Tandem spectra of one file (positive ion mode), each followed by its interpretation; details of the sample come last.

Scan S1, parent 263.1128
[53.039,5] (C4H5+)
[55.019,5] (C3H3O+)
[55.055,54] (C4H7+)
[57.034,35] (C3H5O+)
[59.050,9] (C3H7O+)
[61.029,8] (C2H5O2+)
[69.034,47] (C4H5O+)
[71.050,6] (C4H7O+)
[73.029,6] (C3H5O2+)
[73.066,31] (C4H9O+)
[81.034,25] (C5H5O+)
[83.050,21] (C5H7O+)
[85.029,90] (C4H5O2+)
[87.045,4]
[91.039,3]
[97.029,45] (C5H5O2+)
[99.045,13] (C5H7O2+)
[101.060,100] (C5H9O2+)
[107.050,6] (C7H7O+)
[109.029,16] (C6H5O2+)
[119.071,5] (C5H11O3+)
[127.039,73] (C6H7O3+)
[133.065,4]
[145.050,48] (C6H9O4+)
[161.060,4]
[189.055,5]
[201.076,4] (C9H13O5+ loss of C2H6O2)
[245.102,5] (C11H17O6+ loss of H2O)
Assignment: Composition C11H19O7+; not identified further. CE 27.5.

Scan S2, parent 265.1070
[67.055,8] (C5H7+)
[69.071,6] (C5H9+)
[79.055,6] (C6H7+)
[81.071,10] (C6H9+)
[91.055,10] (C7H7+)
[93.070,7] (C7H9+)
[95.050,8] (C6H7O+)
[95.086,9] (C7H11+)
[102.056,21]
[105.070,7] (C8H9+)
[107.086,9] (C8H11+)
[113.024,7] (C5H5O3+)
[115.055,19] (C9H7+)
[117.070,45] (C9H9+)
[119.086,7] (C9H11+)
[144.065,6]
[145.065,78] (C10H9O+)
[146.060,14]
[155.061,18]
[156.057,16] (C11H8O+•)
[161.059,6] (C10H9O2+)
[173.060,100] (C11H9O2+ loss of C3H8O3)
[174.055,6]
[190.063,39] (C11H10O3+•)
[203.071,14] (C12H11O3+ loss of C2H6O2)
[205.086,83] (C12H13O3+ loss of C2H4O2)
[217.086,56] (C13H13O3+ loss of CH4O2)
[235.096,8]
Assignment: Composition C14H17O5+; not identified further. CE 27.5.

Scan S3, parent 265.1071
[67.055,18] (C5H7+)
[69.034,20] (C4H5O+)
[81.071,15] (C6H9+)
[91.055,31] (C7H7+)
[93.071,15] (C7H9+)
[95.050,46] (C6H7O+)
[95.086,16]
[105.070,45] (C8H9+)
[107.086,15] (C8H11+)
[117.070,18] (C9H9+)
[119.086,18] (C9H11+)
[129.070,21] (C10H9+)
[131.086,33] (C10H11+)
[133.101,15] (C10H13+)
[142.078,18] (C11H10+•)
[143.086,17] (C11H11+)
[145.101,46] (C11H13+)
[151.075,17]
[155.086,24] (C12H11+)
[159.081,35] (C11H11O+)
[173.096,75] (C12H13O+ loss of C2H4O4)
[183.081,17] (C13H11O+ loss of CH6O4)
[185.060,19]
[201.091,60] (C13H13O2+ loss of CH2O2 + H2O)
[219.102,56] (C13H15O3+ loss of CH2O2)
[229.086,47] (C14H13O3+ loss of 2 H2O)
[247.097,100] (C14H15O4+ loss of H2O)
[265.108,69] (C14H17O5+ precursor)
Assignment: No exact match. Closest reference: Psilostachyin B, C=C1C(=O)OC2C1CCC(C)=C1CCC(=O)OC12C ([M+H]+ 263.1278), shifted by +1.9793 (+O -CH2). Formula C14H16O5, [M+H]+. The formula is firmer than the structure. CE 27.5.

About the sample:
Organism listed for the study: Melia azedarach
Instrument: Q Exactive
Study: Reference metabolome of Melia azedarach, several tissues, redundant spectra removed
